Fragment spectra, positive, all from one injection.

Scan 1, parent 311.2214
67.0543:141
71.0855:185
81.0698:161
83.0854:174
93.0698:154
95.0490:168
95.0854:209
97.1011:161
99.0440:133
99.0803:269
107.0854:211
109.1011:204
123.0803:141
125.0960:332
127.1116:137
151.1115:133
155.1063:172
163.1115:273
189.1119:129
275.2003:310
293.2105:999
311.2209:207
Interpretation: Composition C18H31O4+; not identified further. Retention 4.9 min.
Peak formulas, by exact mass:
- 67.0543 C5H7+
- 71.0855 C5H11+
- 81.0698 C6H9+
- 83.0854 C6H11+
- 93.0698 C7H9+
- 95.0490 C6H7O+
- 95.0854 C7H11+
- 97.1011 C7H13+
- 99.0440 C5H7O2+
- 99.0803 C6H11O+
- 107.0854 C8H11+
- 109.1011 C8H13+
- 123.0803 C8H11O+
- 125.0960 C8H13O+
- 127.1116 C8H15O+
- 151.1115 C10H15O+
- 155.1063 C9H15O2+
- 163.1115 C11H15O+
- 189.1119 C9H17O4+
- 275.2003 C18H27O2+ loss of 2 H2O
- 293.2105 C18H29O3+ loss of H2O
- 311.2209 C18H31O4+ (precursor)

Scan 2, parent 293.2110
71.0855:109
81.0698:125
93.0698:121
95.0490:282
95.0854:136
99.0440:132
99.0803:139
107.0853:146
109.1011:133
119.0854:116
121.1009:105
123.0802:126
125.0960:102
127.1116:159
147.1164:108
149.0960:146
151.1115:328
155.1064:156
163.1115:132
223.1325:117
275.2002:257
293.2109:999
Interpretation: Composition C18H29O3+; not identified further. Co-elutes with scan 1, which gives this ion as a fragment: possibly formed in the source. Retention 4.9 min.
Peak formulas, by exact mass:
- 71.0855 C5H11+
- 81.0698 C6H9+
- 93.0698 C7H9+
- 95.0490 C6H7O+
- 95.0854 C7H11+
- 99.0440 C5H7O2+
- 99.0803 C6H11O+
- 107.0853 C8H11+
- 109.1011 C8H13+
- 119.0854 C9H11+
- 121.1009 C9H13+
- 123.0802 C8H11O+
- 125.0960 C8H13O+
- 127.1116 C8H15O+
- 147.1164 C11H15+
- 149.0960 C10H13O+
- 151.1115 C10H15O+
- 155.1064 C9H15O2+
- 163.1115 C11H15O+
- 223.1325 C13H19O3+ loss of C5H10
- 275.2002 C18H27O2+ loss of H2O
- 293.2109 C18H29O3+ (precursor)

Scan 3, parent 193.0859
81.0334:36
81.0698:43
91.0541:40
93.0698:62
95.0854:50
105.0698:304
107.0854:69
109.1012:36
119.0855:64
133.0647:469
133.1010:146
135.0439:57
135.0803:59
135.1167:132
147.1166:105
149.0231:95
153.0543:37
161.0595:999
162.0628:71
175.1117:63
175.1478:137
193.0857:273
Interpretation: Composition C11H13O3+; not identified further. Retention 4.9 min.
Peak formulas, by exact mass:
- 81.0698 C6H9+
- 91.0541 C7H7+
- 93.0698 C7H9+
- 95.0854 C7H11+ loss of C4H2O3
- 105.0698 C8H9+ loss of C3H4O3
- 107.0854 C8H11+ loss of C3H2O3
- 119.0855 C9H11+ loss of C2H2O3
- 133.0647 C9H9O+ loss of C2H4O2
- 135.0439 C8H7O2+ loss of C3H6O
- 135.0803 C9H11O+ loss of C2H2O2
- 149.0231 C8H5O3+ loss of C3H8
- 161.0595 C10H9O2+ loss of CH4O
- 193.0857 C11H13O3+ (precursor)

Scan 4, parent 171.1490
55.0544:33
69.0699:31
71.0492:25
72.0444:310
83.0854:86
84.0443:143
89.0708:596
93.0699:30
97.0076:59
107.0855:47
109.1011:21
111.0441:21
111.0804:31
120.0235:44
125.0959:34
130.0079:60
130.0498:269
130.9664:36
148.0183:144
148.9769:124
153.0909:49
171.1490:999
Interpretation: Likely formula C9H18N2O ([M+H]+, ion C9H19N2O+). Retention 4.9 min.
Possible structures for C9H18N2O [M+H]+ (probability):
- 0.14 3-Cyclohexyl-1,1-dimethylurea, CN(C)C(=O)NC1CCCCC1
- 0.86 none of these
Peak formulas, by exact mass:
- 55.0544 C4H7+
- 69.0699 C5H9+
- 71.0492 C4H7O+
- 72.0444 C3H6NO+ loss of C6H13N
- 83.0854 C6H11+ loss of C3H8N2O
- 84.0443 C4H6NO+ loss of C5H13N
- 89.0708 C3H9N2O+ loss of C6H10
- 93.0699 C7H9+ loss of C2H10N2O
- 107.0855 C8H11+ loss of CH8N2O
- 111.0804 C7H11O+ loss of C2H8N2
- 125.0959 C8H13O+ loss of CH6N2
- 171.1490 C9H19N2O+ (precursor)

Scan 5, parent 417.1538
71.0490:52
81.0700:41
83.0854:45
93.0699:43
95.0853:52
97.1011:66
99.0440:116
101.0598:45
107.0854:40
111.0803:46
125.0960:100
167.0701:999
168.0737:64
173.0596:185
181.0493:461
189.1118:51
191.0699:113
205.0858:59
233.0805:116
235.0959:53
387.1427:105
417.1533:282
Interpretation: Composition C22H25O8+; not identified further. Retention 5.0 min.
Peak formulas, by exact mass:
- 71.0490 C4H7O+
- 81.0700 C6H9+
- 83.0854 C6H11+
- 93.0699 C7H9+
- 95.0853 C7H11+
- 97.1011 C7H13+
- 99.0440 C5H7O2+
- 101.0598 C5H9O2+
- 107.0854 C8H11+
- 111.0803 C7H11O+
- 125.0960 C8H13O+
- 167.0701 C9H11O3+
- 173.0596 C11H9O2+
- 181.0493 C9H9O4+
- 189.1118 C9H17O4+
- 191.0699 C11H11O3+
- 205.0858 C12H13O3+
- 233.0805 C13H13O4+
- 235.0959 C13H15O4+
- 387.1427 C21H23O7+ loss of CH2O
- 417.1533 C22H25O8+ (precursor)

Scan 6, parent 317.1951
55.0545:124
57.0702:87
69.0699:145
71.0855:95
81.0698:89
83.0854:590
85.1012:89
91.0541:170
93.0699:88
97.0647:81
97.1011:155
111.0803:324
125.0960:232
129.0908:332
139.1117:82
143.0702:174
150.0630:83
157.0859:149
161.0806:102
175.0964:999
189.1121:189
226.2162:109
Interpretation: Likely formula C16H28O6 ([M+H]+, ion C16H29O6+). Retention 5.0 min.
Peak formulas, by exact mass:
- 55.0545 C4H7+
- 57.0702 C4H9+
- 69.0699 C5H9+
- 71.0855 C5H11+
- 81.0698 C6H9+
- 83.0854 C6H11+
- 85.1012 C6H13+
- 91.0541 C7H7+
- 93.0699 C7H9+
- 97.0647 C6H9O+
- 97.1011 C7H13+
- 111.0803 C7H11O+
- 125.0960 C8H13O+
- 129.0908 C7H13O2+
- 139.1117 C9H15O+
- 143.0702 C7H11O3+
- 157.0859 C8H13O3+
- 161.0806 C7H13O4+
- 175.0964 C8H15O4+
- 189.1121 C9H17O4+

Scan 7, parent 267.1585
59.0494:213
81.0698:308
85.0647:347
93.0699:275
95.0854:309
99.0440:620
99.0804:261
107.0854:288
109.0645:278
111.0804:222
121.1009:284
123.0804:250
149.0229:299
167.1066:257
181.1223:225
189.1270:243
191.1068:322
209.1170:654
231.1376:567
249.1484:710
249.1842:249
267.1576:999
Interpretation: Composition C15H23O4+; not identified further. Retention 5.0 min.
Peak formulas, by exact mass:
- 59.0494 C3H7O+
- 81.0698 C6H9+
- 85.0647 C5H9O+
- 93.0699 C7H9+
- 95.0854 C7H11+
- 99.0440 C5H7O2+
- 99.0804 C6H11O+
- 107.0854 C8H11+
- 109.0645 C7H9O+
- 111.0804 C7H11O+
- 121.1009 C9H13+
- 123.0804 C8H11O+
- 167.1066 C10H15O2+
- 181.1223 C11H17O2+ loss of C4H6O2
- 189.1270 C13H17O+ loss of C2H6O3
- 191.1068 C12H15O2+ loss of C3H8O2
- 209.1170 C12H17O3+ loss of C3H6O
- 231.1376 C15H19O2+ loss of 2 H2O
- 249.1484 C15H21O3+ loss of H2O
- 267.1576 C15H23O4+ (precursor)

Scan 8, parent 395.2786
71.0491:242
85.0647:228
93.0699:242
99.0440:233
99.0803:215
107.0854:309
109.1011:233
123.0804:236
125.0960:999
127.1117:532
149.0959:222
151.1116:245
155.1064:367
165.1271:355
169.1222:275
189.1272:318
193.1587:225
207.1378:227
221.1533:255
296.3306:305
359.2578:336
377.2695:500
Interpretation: Composition C23H39O5+; not identified further. Retention 5.0 min.
Peak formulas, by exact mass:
- 71.0491 C4H7O+
- 85.0647 C5H9O+
- 93.0699 C7H9+
- 99.0440 C5H7O2+
- 99.0803 C6H11O+
- 107.0854 C8H11+
- 109.1011 C8H13+
- 123.0804 C8H11O+
- 125.0960 C8H13O+
- 127.1117 C8H15O+
- 149.0959 C10H13O+
- 151.1116 C10H15O+
- 155.1064 C9H15O2+
- 165.1271 C11H17O+
- 169.1222 C10H17O2+
- 189.1272 C13H17O+
- 193.1587 C13H21O+
- 207.1378 C13H19O2+
- 221.1533 C14H21O2+
- 359.2578 C23H35O3+ loss of 2 H2O
- 377.2695 C23H37O4+ loss of H2O

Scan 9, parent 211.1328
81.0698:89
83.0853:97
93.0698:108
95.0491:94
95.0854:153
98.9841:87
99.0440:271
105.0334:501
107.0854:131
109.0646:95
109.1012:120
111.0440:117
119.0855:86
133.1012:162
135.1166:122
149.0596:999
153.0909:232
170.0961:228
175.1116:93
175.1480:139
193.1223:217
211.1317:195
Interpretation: Composition C12H19O3+; not identified further. Retention 5.0 min.
Peak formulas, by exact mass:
- 81.0698 C6H9+
- 83.0853 C6H11+
- 93.0698 C7H9+
- 95.0491 C6H7O+
- 95.0854 C7H11+
- 99.0440 C5H7O2+
- 105.0334 C7H5O+
- 107.0854 C8H11+
- 109.0646 C7H9O+
- 109.1012 C8H13+
- 111.0440 C6H7O2+
- 119.0855 C9H11+ loss of C3H8O3
- 133.1012 C10H13+ loss of C2H6O3
- 135.1166 C10H15+ loss of C2H4O3
- 149.0596 C9H9O2+ loss of C3H10O
- 153.0909 C9H13O2+ loss of C3H6O
- 175.1116 C12H15O+ loss of 2 H2O
- 193.1223 C12H17O2+ loss of H2O
- 211.1317 C12H19O3+ (precursor)

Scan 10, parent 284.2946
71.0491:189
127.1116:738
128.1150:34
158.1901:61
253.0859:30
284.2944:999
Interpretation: Tentative composition C18H38NO+. Retention 5.0 min.
Peak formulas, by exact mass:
- 71.0491 C4H7O+
- 127.1116 C8H15O+
- 158.1901 C10H24N+
- 284.2944 C18H38NO+ (precursor)

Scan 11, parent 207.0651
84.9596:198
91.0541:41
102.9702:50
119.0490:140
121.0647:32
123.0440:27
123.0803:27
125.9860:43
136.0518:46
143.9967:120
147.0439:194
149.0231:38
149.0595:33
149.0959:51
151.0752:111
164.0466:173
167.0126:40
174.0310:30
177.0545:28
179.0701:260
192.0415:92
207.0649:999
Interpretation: Likely formula C11H10O4 ([M+H]+, ion C11H11O4+). Retention 5.0 min.
Peak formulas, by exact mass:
- 91.0541 C7H7+
- 119.0490 C8H7O+ loss of C3H4O3
- 121.0647 C8H9O+ loss of C3H2O3
- 123.0440 C7H7O2+ loss of C4H4O2
- 123.0803 C8H11O+ loss of C3O3
- 136.0518 C8H8O2+•
- 147.0439 C9H7O2+ loss of C2H4O2
- 149.0231 C8H5O3+ loss of C3H6O
- 149.0595 C9H9O2+ loss of C2H2O2
- 151.0752 C9H11O2+ loss of C2O2
- 164.0466 C9H8O3+•
- 174.0310 C10H6O3+•
- 177.0545 C10H9O3+ loss of CH2O
- 179.0701 C10H11O3+ loss of CO
- 192.0415 C10H8O4+•
- 207.0649 C11H11O4+ (precursor)

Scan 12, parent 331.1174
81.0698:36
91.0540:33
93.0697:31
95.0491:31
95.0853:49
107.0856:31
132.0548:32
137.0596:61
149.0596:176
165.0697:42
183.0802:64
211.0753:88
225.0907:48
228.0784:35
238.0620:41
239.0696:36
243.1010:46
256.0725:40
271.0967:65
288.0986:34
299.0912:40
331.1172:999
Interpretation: Likely formula C18H18O6 ([M+H]+, ion C18H19O6+). Retention 5.0 min.
Possible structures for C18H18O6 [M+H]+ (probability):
- 0.08 COc1cc(C(C=O)=Cc2cc(OC)c(O)c(OC)c2)ccc1O (in silico)
- 0.03 Dehydrodiveratraldehyde, COc1cc(C=O)cc(-c2cc(C=O)cc(OC)c2OC)c1OC
- 0.89 none of these
Peak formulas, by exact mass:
- 81.0698 C6H9+
- 91.0540 C7H7+
- 93.0697 C7H9+
- 95.0491 C6H7O+
- 95.0853 C7H11+
- 107.0856 C8H11+
- 137.0596 C8H9O2+
- 149.0596 C9H9O2+
- 165.0697 C13H9+
- 183.0802 C13H11O+
- 211.0753 C14H11O2+
- 225.0907 C15H13O2+
- 228.0784 C14H12O3+•
- 238.0620 C15H10O3+•
- 239.0696 C15H11O3+ loss of C3H8O3
- 243.1010 C15H15O3+ loss of C3H4O3
- 256.0725 C15H12O4+•
- 271.0967 C16H15O4+ loss of C2H4O2
- 288.0986 C16H16O5+•
- 299.0912 C17H15O5+ loss of CH4O
- 331.1172 C18H19O6+ (precursor)

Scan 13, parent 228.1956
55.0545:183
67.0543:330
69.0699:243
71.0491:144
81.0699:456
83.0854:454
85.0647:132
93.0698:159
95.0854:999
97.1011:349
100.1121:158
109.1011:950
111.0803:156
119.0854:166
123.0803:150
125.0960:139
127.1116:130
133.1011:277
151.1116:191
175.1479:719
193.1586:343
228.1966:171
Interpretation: Composition C13H26NO2+; not identified further. Likely class: Fatty Acyls. Retention 5.1 min.
Peak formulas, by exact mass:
- 55.0545 C4H7+
- 67.0543 C5H7+
- 69.0699 C5H9+
- 71.0491 C4H7O+
- 81.0699 C6H9+
- 83.0854 C6H11+
- 85.0647 C5H9O+
- 93.0698 C7H9+
- 95.0854 C7H11+
- 97.1011 C7H13+
- 100.1121 C6H14N+
- 109.1011 C8H13+
- 111.0803 C7H11O+
- 119.0854 C9H11+
- 123.0803 C8H11O+
- 125.0960 C8H13O+
- 127.1116 C8H15O+
- 133.1011 C10H13+ loss of C3H13NO2
- 151.1116 C10H15O+ loss of C3H11NO
- 175.1479 C13H19+ loss of 2 H2O + NH3
- 193.1586 C13H21O+ loss of H2O + NH3
- 228.1966 C13H26NO2+ (precursor)

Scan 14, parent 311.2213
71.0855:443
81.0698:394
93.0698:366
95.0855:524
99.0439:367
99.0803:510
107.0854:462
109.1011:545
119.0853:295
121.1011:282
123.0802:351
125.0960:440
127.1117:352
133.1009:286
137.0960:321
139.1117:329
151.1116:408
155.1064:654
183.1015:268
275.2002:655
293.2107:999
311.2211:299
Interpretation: Composition C18H31O4+; not identified further. Retention 5.1 min.
Peak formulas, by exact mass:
- 71.0855 C5H11+
- 81.0698 C6H9+
- 93.0698 C7H9+
- 95.0855 C7H11+
- 99.0439 C5H7O2+
- 99.0803 C6H11O+
- 107.0854 C8H11+
- 109.1011 C8H13+
- 119.0853 C9H11+
- 121.1011 C9H13+
- 123.0802 C8H11O+
- 125.0960 C8H13O+
- 127.1117 C8H15O+
- 133.1009 C10H13+
- 137.0960 C9H13O+
- 139.1117 C9H15O+
- 151.1116 C10H15O+
- 155.1064 C9H15O2+
- 183.1015 C10H15O3+
- 275.2002 C18H27O2+ loss of 2 H2O
- 293.2107 C18H29O3+ loss of H2O
- 311.2211 C18H31O4+ (precursor)

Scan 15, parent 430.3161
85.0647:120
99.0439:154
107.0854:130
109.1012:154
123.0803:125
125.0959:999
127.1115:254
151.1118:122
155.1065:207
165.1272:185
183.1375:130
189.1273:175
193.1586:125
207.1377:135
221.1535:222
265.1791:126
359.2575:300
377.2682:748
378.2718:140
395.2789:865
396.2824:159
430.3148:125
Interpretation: Likely formula C23H40O6 ([M+NH4]+, ion C23H44NO6+). Retention 5.2 min.
Peak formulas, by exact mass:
- 85.0647 C5H9O+
- 99.0439 C5H7O2+
- 107.0854 C8H11+
- 109.1012 C8H13+
- 123.0803 C8H11O+
- 125.0959 C8H13O+
- 127.1115 C8H15O+
- 151.1118 C10H15O+
- 155.1065 C9H15O2+
- 165.1272 C11H17O+
- 183.1375 C11H19O2+
- 189.1273 C13H17O+
- 193.1586 C13H21O+
- 207.1377 C13H19O2+
- 221.1535 C14H21O2+
- 359.2575 C23H35O3+ loss of H9NO3
- 377.2682 C23H37O4+ loss of 2 H2O + NH3
- 395.2789 C23H39O5+ loss of H2O + NH3
- 430.3148 C23H44NO6+ (precursor)

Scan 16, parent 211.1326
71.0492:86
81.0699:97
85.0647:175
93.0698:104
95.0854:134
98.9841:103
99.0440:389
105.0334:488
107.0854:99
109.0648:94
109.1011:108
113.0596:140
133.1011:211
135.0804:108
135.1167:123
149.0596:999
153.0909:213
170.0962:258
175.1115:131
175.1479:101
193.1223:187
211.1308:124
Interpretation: Composition C12H19O3+; not identified further. Retention 5.2 min.
Peak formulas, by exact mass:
- 71.0492 C4H7O+
- 81.0699 C6H9+
- 85.0647 C5H9O+
- 93.0698 C7H9+
- 95.0854 C7H11+
- 99.0440 C5H7O2+
- 105.0334 C7H5O+
- 107.0854 C8H11+
- 109.0648 C7H9O+
- 109.1011 C8H13+
- 113.0596 C6H9O2+ loss of C6H10O
- 133.1011 C10H13+ loss of C2H6O3
- 135.0804 C9H11O+ loss of C3H8O2
- 135.1167 C10H15+ loss of C2H4O3
- 149.0596 C9H9O2+ loss of C3H10O
- 153.0909 C9H13O2+ loss of C3H6O
- 175.1115 C12H15O+ loss of 2 H2O
- 193.1223 C12H17O2+ loss of H2O
- 211.1308 C12H19O3+ (precursor)

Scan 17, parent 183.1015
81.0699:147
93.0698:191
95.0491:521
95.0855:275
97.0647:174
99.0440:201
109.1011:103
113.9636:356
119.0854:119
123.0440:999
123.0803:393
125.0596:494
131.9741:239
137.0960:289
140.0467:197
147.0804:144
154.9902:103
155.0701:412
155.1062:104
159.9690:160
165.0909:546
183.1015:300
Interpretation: Composition C10H15O3+; not identified further. Retention 5.2 min.
Peak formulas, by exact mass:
- 81.0699 C6H9+
- 93.0698 C7H9+ loss of C3H6O3
- 95.0491 C6H7O+ loss of C4H8O2
- 95.0855 C7H11+ loss of C3H4O3
- 97.0647 C6H9O+ loss of C4H6O2
- 99.0440 C5H7O2+ loss of C5H8O
- 109.1011 C8H13+ loss of C2H2O3
- 119.0854 C9H11+ loss of CH2O2 + H2O
- 123.0440 C7H7O2+ loss of C3H8O
- 123.0803 C8H11O+ loss of C2H4O2
- 125.0596 C7H9O2+ loss of C3H6O
- 137.0960 C9H13O+ loss of CH2O2
- 140.0467 C7H8O3+•
- 147.0804 C10H11O+ loss of 2 H2O
- 155.0701 C8H11O3+ loss of C2H4
- 155.1062 C9H15O2+ loss of CO
- 165.0909 C10H13O2+ loss of H2O
- 183.1015 C10H15O3+ (precursor)

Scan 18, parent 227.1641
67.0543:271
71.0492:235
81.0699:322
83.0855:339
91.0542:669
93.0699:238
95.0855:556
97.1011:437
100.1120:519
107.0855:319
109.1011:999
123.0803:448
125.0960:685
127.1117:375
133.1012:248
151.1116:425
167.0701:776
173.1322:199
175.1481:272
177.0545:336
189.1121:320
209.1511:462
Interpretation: Likely formula C13H22O3 ([M+H]+, ion C13H23O3+). Retention 5.2 min.
Peak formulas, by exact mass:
- 67.0543 C5H7+
- 71.0492 C4H7O+
- 81.0699 C6H9+
- 83.0855 C6H11+
- 91.0542 C7H7+
- 93.0699 C7H9+
- 95.0855 C7H11+
- 97.1011 C7H13+
- 107.0855 C8H11+
- 109.1011 C8H13+
- 123.0803 C8H11O+
- 125.0960 C8H13O+
- 127.1117 C8H15O+
- 133.1012 C10H13+ loss of C3H10O3
- 151.1116 C10H15O+ loss of C3H8O2
- 173.1322 C13H17+ loss of 3 H2O

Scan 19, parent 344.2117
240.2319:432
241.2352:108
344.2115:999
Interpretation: Unknown. Retention 5.2 min.

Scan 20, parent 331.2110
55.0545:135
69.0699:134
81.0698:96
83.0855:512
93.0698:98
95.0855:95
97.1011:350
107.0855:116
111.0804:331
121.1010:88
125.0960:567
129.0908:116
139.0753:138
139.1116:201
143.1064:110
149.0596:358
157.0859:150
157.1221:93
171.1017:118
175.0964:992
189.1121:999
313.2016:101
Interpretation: Likely formula C17H30O6 ([M+H]+, ion C17H31O6+). Retention 5.2 min.
Peak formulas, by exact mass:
- 55.0545 C4H7+
- 69.0699 C5H9+
- 81.0698 C6H9+
- 83.0855 C6H11+
- 93.0698 C7H9+
- 95.0855 C7H11+
- 97.1011 C7H13+
- 107.0855 C8H11+
- 111.0804 C7H11O+
- 121.1010 C9H13+
- 125.0960 C8H13O+
- 129.0908 C7H13O2+
- 139.0753 C8H11O2+
- 139.1116 C9H15O+
- 143.1064 C8H15O2+
- 149.0596 C9H9O2+
- 157.0859 C8H13O3+
- 157.1221 C9H17O2+
- 171.1017 C9H15O3+
- 175.0964 C8H15O4+
- 189.1121 C9H17O4+
- 313.2016 C17H29O5+ loss of H2O

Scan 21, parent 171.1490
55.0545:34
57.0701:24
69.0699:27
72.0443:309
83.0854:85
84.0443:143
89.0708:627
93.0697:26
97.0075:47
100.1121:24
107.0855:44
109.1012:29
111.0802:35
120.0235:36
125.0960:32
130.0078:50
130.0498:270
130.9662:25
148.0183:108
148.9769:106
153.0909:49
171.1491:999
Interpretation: Likely formula C9H18N2O ([M+H]+, ion C9H19N2O+). Retention 5.3 min.
Possible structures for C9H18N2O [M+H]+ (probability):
- 0.14 3-Cyclohexyl-1,1-dimethylurea, CN(C)C(=O)NC1CCCCC1
- 0.86 none of these
Peak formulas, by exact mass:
- 55.0545 C4H7+
- 69.0699 C5H9+
- 72.0443 C3H6NO+ loss of C6H13N
- 83.0854 C6H11+ loss of C3H8N2O
- 84.0443 C4H6NO+ loss of C5H13N
- 89.0708 C3H9N2O+ loss of C6H10
- 93.0697 C7H9+ loss of C2H10N2O
- 107.0855 C8H11+ loss of CH8N2O
- 109.1012 C8H13+ loss of CH6N2O
- 111.0802 C7H11O+ loss of C2H8N2
- 125.0960 C8H13O+ loss of CH6N2
- 171.1491 C9H19N2O+ (precursor)

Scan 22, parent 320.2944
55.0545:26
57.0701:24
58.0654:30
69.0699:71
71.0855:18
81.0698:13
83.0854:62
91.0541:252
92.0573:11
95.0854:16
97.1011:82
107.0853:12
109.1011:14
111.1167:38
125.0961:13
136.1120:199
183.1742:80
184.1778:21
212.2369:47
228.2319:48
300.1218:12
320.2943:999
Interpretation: Composition C21H38NO+; not identified further. Likely class: Benzene and substituted derivatives. Retention 5.3 min.
Possible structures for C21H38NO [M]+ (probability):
- 0.10 benzyl-(2-hydroxydodecyl)-dimethylazanium, CCCCCCCCCCC(O)C[N+](C)(C)Cc1ccccc1
- 0.06 CCCCCCCCCCCC(O)[N+](C)(C)Cc1ccccc1 (in silico)
- 0.84 none of these
Peak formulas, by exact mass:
- 55.0545 C4H7+
- 57.0701 C4H9+
- 58.0654 C3H8N+
- 69.0699 C5H9+
- 71.0855 C5H11+
- 81.0698 C6H9+
- 83.0854 C6H11+
- 91.0541 C7H7+
- 95.0854 C7H11+
- 97.1011 C7H13+
- 107.0853 C8H11+
- 109.1011 C8H13+
- 111.1167 C8H15+
- 125.0961 C8H13O+
- 136.1120 C9H14N+
- 183.1742 C12H23O+
- 212.2369 C14H30N+
- 228.2319 C14H30NO+ loss of C7H8
- 320.2943 C21H38NO+ (precursor)

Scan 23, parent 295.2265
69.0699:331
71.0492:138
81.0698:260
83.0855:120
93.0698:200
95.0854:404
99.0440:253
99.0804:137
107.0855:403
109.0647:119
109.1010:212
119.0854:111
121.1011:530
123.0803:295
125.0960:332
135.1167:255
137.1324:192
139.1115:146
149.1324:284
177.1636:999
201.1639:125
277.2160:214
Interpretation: Likely formula C18H30O3 ([M+H]+, ion C18H31O3+). Retention 5.3 min.
Peak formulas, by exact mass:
- 69.0699 C5H9+
- 71.0492 C4H7O+
- 81.0698 C6H9+
- 83.0855 C6H11+
- 93.0698 C7H9+
- 95.0854 C7H11+
- 99.0440 C5H7O2+
- 99.0804 C6H11O+
- 107.0855 C8H11+
- 109.0647 C7H9O+
- 109.1010 C8H13+
- 119.0854 C9H11+
- 121.1011 C9H13+
- 123.0803 C8H11O+
- 125.0960 C8H13O+
- 135.1167 C10H15+
- 137.1324 C10H17+
- 139.1115 C9H15O+
- 149.1324 C11H17+
- 177.1636 C13H21+
- 201.1639 C15H21+ loss of C3H10O3
- 277.2160 C18H29O2+ loss of H2O

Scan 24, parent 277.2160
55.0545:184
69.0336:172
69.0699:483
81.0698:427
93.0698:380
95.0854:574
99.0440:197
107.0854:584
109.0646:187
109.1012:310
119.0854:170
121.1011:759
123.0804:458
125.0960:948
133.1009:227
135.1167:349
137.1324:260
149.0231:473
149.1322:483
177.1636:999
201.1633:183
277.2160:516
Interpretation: Composition C18H29O2+; not identified further. Retention 5.4 min.
Peak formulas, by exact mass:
- 55.0545 C4H7+
- 69.0336 C4H5O+
- 69.0699 C5H9+
- 81.0698 C6H9+
- 93.0698 C7H9+
- 95.0854 C7H11+
- 99.0440 C5H7O2+
- 107.0854 C8H11+
- 109.0646 C7H9O+
- 109.1012 C8H13+
- 119.0854 C9H11+
- 121.1011 C9H13+
- 123.0804 C8H11O+
- 125.0960 C8H13O+
- 133.1009 C10H13+
- 135.1167 C10H15+
- 137.1324 C10H17+
- 149.1322 C11H17+
- 177.1636 C13H21+
- 201.1633 C15H21+ loss of C3H8O2
- 277.2160 C18H29O2+ (precursor)

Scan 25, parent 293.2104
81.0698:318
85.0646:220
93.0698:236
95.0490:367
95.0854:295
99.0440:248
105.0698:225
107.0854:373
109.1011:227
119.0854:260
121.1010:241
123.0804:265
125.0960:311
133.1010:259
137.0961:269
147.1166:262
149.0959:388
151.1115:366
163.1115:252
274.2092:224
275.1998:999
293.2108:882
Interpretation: Composition C18H29O3+; not identified further. Likely class: Fatty Acyls. Retention 5.4 min.
Peak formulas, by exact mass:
- 81.0698 C6H9+
- 85.0646 C5H9O+
- 93.0698 C7H9+
- 95.0490 C6H7O+
- 95.0854 C7H11+
- 99.0440 C5H7O2+
- 105.0698 C8H9+
- 107.0854 C8H11+
- 109.1011 C8H13+
- 119.0854 C9H11+
- 121.1010 C9H13+
- 123.0804 C8H11O+
- 125.0960 C8H13O+
- 133.1010 C10H13+
- 137.0961 C9H13O+
- 147.1166 C11H15+
- 149.0959 C10H13O+
- 151.1115 C10H15O+
- 163.1115 C11H15O+
- 275.1998 C18H27O2+ loss of H2O
- 293.2108 C18H29O3+ (precursor)

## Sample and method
Source given for the study: built environment
MS platform: Q Exactive
Sample: material: wood surface swab; surface location: stair_handrail; method: C18 positive ESI Q Exactive Plus; setting: research building; extract: 50% ethanol
Study: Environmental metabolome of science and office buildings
